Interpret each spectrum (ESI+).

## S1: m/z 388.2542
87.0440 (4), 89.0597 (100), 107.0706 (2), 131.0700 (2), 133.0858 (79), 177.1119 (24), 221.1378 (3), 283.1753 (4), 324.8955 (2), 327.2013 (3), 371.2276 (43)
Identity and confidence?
[M+NH4]+ of C16H34O9: Octaethylene glycol, OCCOCCOCCOCCOCCOCCOCCOCCO. Likely class: Organooxygen compounds. Estimated probability 0.92. Eluted at 219 s.
Candidates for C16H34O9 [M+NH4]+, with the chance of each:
  Octaethylene glycol, OCCOCCOCCOCCOCCOCCOCCOCCO 0.92
  none of these 0.08
Peak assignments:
  87.0440: C4H7O2+
  89.0597: C4H9O2+ (*CCOCCO)
  133.0858: C6H13O3+ (*CCOCCOCCO)
  177.1119: C8H17O4+ (*CCOCCOCCOCCO)
  283.1753: C12H27O7+ (*OCCOCCOCCOCCOCCOCCO)
  371.2276: C16H35O9+ loss of NH3

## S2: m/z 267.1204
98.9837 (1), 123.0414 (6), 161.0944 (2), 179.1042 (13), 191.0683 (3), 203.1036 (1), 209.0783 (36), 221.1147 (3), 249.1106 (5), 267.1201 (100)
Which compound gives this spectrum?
Likely formula C12H20O5 ([M+Na]+, ion C12H20NaO5+). Estimated probability 0.91. Eluted at 225 s.
Peak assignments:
  123.0414: C5H8NaO2+ loss of C7H12O3
  161.0944: C9H14NaO+ loss of C3H6O4
  179.1042: C9H16NaO2+ loss of C3H4O3
  191.0683: C9H12NaO3+ loss of C3H8O2
  209.0783: C9H14NaO4+ loss of C3H6O
  221.1147: C11H18NaO3+ loss of CH2O2
  267.1201: C12H20NaO5+ (precursor)

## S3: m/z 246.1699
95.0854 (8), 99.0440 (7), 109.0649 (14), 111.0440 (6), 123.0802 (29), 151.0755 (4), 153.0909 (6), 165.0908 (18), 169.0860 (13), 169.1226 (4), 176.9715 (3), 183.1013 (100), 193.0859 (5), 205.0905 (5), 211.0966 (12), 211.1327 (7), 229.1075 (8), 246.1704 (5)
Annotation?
Likely formula C12H20O4 ([M+NH4]+, ion C12H24NO4+). Estimated probability 0.95. Eluted at 215 s.
Peak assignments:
  95.0854: C7H11+ loss of C5H13NO4
  99.0440: C5H7O2+ loss of C7H17NO2
  109.0649: C7H9O+ loss of C5H15NO3
  111.0440: C6H7O2+ loss of C6H17NO2
  123.0802: C8H11O+ loss of C4H13NO3
  151.0755: C9H11O2+ loss of C3H13NO2
  153.0909: C9H13O2+ loss of C3H11NO2
  165.0908: C10H13O2+ loss of C2H11NO2
  169.0860: C9H13O3+ loss of C3H11NO
  183.1013: C10H15O3+ loss of C2H9NO
  211.1327: C12H19O3+ loss of H2O + NH3
  246.1704: C12H24NO4+ (precursor)

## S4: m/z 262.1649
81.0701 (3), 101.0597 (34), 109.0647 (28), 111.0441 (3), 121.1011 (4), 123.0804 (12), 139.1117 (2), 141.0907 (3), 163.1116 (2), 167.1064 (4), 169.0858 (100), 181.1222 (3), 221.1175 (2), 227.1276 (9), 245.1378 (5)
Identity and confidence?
Likely formula C12H20O5 ([M+NH4]+, ion C12H24NO5+). Estimated probability 0.97. Eluted at 224 s.
Peak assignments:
  101.0597: C5H9O2+ loss of C7H15NO3
  109.0647: C7H9O+ loss of C5H15NO4
  123.0804: C8H11O+ loss of C4H13NO4
  169.0858: C9H13O3+ loss of C3H11NO2
  227.1276: C12H19O4+ loss of H2O + NH3
  245.1378: C12H21O5+ loss of NH3

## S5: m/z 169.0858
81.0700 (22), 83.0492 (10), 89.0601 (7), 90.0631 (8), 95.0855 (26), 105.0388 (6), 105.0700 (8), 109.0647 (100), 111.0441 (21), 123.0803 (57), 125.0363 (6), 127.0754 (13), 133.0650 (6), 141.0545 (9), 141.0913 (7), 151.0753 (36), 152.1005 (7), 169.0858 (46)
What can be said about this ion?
Ion formula C9H13O3+; adduct and structure open. Estimated probability 1.00. Eluted at 217 s.
Candidates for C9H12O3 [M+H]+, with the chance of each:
  3-methyl-2-(3-oxobutyl)-2H-furan-5-one, CC(=O)CCC1OC(=O)C=C1C 0.06
  Epoxyoxophorone, CC1(C)CC(=O)C2OC2(C)C1=O 0.04
  2-(3-oxobutyl)cyclopentane-1,3-dione, CC(=O)CCC1C(=O)CCC1=O 0.03
  CC(=O)CCC1=C(C)COC1=O (in silico) 0.03
  none of these 0.84
Peak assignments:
  81.0700: C6H9+ loss of C3H4O3
  83.0492: C5H7O+ loss of C4H6O2
  89.0601: C4H9O2+ loss of C5H4O
  95.0855: C7H11+ loss of C2H2O3
  105.0700: C8H9+ loss of CH2O2 + H2O
  109.0647: C7H9O+ loss of C2H4O2
  111.0441: C6H7O2+ loss of C3H6O
  123.0803: C8H11O+ loss of CH2O2
  127.0754: C7H11O2+ loss of C2H2O
  133.0650: C9H9O+ loss of 2 H2O
  141.0545: C7H9O3+ loss of C2H4
  141.0913: C8H13O2+ loss of CO
  151.0753: C9H11O2+ loss of H2O
  169.0858: C9H13O3+ (precursor)

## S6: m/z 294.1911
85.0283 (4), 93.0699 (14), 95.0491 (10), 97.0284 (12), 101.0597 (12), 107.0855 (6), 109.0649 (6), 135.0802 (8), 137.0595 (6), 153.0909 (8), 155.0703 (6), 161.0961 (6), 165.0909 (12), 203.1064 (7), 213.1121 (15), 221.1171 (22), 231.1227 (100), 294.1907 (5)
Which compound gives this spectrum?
Best ion formula, uncertain: C13H28NO6+. Estimated probability 0.84. Eluted at 257 s.
Peak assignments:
  85.0283: C4H5O2+
  93.0699: C7H9+
  95.0491: C6H7O+ loss of C7H21NO5
  97.0284: C5H5O2+ loss of C8H23NO4
  101.0597: C5H9O2+ loss of C8H19NO4
  107.0855: C8H11+ loss of C5H17NO6
  109.0649: C7H9O+ loss of C6H19NO5
  135.0802: C9H11O+ loss of C4H17NO5
  137.0595: C8H9O2+ loss of C5H19NO4
  153.0909: C9H13O2+ loss of C4H15NO4
  155.0703: C8H11O3+ loss of C5H17NO3
  161.0961: C11H13O+ loss of C2H15NO5
  165.0909: C10H13O2+ loss of C3H15NO4
  213.1121: C11H17O4+ loss of C2H11NO2
  231.1227: C11H19O5+ loss of C2H9NO
  294.1907: C13H28NO6+ (precursor)

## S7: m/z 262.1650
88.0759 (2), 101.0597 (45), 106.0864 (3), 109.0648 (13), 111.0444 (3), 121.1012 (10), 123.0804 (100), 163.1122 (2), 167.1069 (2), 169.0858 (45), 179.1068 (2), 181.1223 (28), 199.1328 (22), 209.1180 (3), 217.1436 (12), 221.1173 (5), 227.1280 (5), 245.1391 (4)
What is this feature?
Likely formula C12H20O5 ([M+NH4]+, ion C12H24NO5+). Estimated probability 0.94. Eluted at 205 s.
Peak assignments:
  101.0597: C5H9O2+ loss of C7H15NO3
  109.0648: C7H9O+ loss of C5H15NO4
  121.1012: C9H13+ loss of C3H11NO5
  123.0804: C8H11O+ loss of C4H13NO4
  169.0858: C9H13O3+ loss of C3H11NO2
  181.1223: C11H17O2+ loss of CH7NO3
  199.1328: C11H19O3+ loss of CH5NO2
  217.1436: C11H21O4+ loss of CH3NO
  227.1280: C12H19O4+ loss of H2O + NH3

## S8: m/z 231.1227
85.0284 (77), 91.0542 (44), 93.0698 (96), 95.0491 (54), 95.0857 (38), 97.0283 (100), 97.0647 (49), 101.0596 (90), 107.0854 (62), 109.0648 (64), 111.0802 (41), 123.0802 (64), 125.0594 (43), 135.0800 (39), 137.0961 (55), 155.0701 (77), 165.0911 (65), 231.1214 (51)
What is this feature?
Ion formula C11H19O5+; adduct and structure open. Estimated probability 1.00. Eluted at 248 s.
Peak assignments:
  85.0284: C4H5O2+ loss of C7H14O3
  91.0542: C7H7+ loss of C4H12O5
  93.0698: C7H9+ loss of C4H10O5
  95.0491: C6H7O+ loss of C5H12O4
  95.0857: C7H11+ loss of C4H8O5
  97.0283: C5H5O2+ loss of C6H14O3
  97.0647: C6H9O+ loss of C5H10O4
  101.0596: C5H9O2+ loss of C6H10O3
  107.0854: C8H11+ loss of C3H8O5
  109.0648: C7H9O+ loss of C4H10O4
  111.0802: C7H11O+ loss of C4H8O4
  123.0802: C8H11O+ loss of C3H8O4
  125.0594: C7H9O2+ loss of C4H10O3
  135.0800: C9H11O+ loss of C2H8O4
  137.0961: C9H13O+ loss of C2H6O4
  155.0701: C8H11O3+ loss of C3H8O2
  165.0911: C10H13O2+ loss of CH6O3
  231.1214: C11H19O5+ (precursor)

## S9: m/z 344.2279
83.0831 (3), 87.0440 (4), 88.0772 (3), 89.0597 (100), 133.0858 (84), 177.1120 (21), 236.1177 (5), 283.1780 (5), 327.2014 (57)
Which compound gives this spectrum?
[M+NH4]+ of C14H30O8: heptaethylene glycol, OCCOCCOCCOCCOCCOCCOCCO. Likely class: Organooxygen compounds. Estimated probability 0.96. Eluted at 201 s.
Candidates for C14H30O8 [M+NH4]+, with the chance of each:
  heptaethylene glycol, OCCOCCOCCOCCOCCOCCOCCO 0.96
  none of these 0.04
Peak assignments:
  87.0440: C4H7O2+
  89.0597: C4H9O2+ (*CCOCCO)
  133.0858: C6H13O3+ (*CCOCCOCCO)
  177.1120: C8H17O4+ (*CCOCCOCCOCCO)
  327.2014: C14H31O8+ loss of NH3

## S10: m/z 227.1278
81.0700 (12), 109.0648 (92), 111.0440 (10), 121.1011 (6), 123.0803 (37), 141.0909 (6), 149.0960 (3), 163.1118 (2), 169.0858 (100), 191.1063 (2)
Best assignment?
Ion formula C12H19O4+; adduct and structure open. Estimated probability 1.00. Eluted at 243 s.
Peak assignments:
  81.0700: C6H9+ loss of C6H10O4
  109.0648: C7H9O+ loss of C5H10O3
  111.0440: C6H7O2+ loss of C6H12O2
  121.1011: C9H13+ loss of C3H6O4
  123.0803: C8H11O+ loss of C4H8O3
  141.0909: C8H13O2+ loss of C4H6O2
  169.0858: C9H13O3+ loss of C3H6O

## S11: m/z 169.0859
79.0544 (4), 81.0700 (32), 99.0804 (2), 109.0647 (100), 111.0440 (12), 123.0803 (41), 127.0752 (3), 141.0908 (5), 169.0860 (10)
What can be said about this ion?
Ion formula C9H13O3+; adduct and structure open. Estimated probability 1.00. Eluted at 242 s.
Peak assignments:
  79.0544: C6H7+ loss of C3H6O3
  81.0700: C6H9+ loss of C3H4O3
  109.0647: C7H9O+ loss of C2H4O2
  111.0440: C6H7O2+ loss of C3H6O
  123.0803: C8H11O+ loss of CH2O2
  141.0908: C8H13O2+ loss of CO
  169.0860: C9H13O3+ (precursor)

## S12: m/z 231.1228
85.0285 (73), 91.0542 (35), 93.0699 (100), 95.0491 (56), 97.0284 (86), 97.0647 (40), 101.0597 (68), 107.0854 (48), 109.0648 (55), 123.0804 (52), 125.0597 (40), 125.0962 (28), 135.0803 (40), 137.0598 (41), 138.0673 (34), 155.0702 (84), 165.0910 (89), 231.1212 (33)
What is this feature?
Ion formula C11H19O5+; adduct and structure open. Estimated probability 1.00. Eluted at 260 s.
Peak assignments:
  85.0285: C4H5O2+ loss of C7H14O3
  91.0542: C7H7+ loss of C4H12O5
  93.0699: C7H9+ loss of C4H10O5
  95.0491: C6H7O+ loss of C5H12O4
  97.0284: C5H5O2+ loss of C6H14O3
  97.0647: C6H9O+ loss of C5H10O4
  101.0597: C5H9O2+ loss of C6H10O3
  107.0854: C8H11+ loss of C3H8O5
  109.0648: C7H9O+ loss of C4H10O4
  123.0804: C8H11O+ loss of C3H8O4
  125.0597: C7H9O2+ loss of C4H10O3
  125.0962: C8H13O+ loss of C3H6O4
  135.0803: C9H11O+ loss of C2H8O4
  137.0598: C8H9O2+ loss of C3H10O3
  138.0673: C8H10O2+•
  155.0702: C8H11O3+ loss of C3H8O2
  165.0910: C10H13O2+ loss of CH6O3
  231.1212: C11H19O5+ (precursor)

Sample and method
Instrument: Q Exactive
Run type: blank
Dataset: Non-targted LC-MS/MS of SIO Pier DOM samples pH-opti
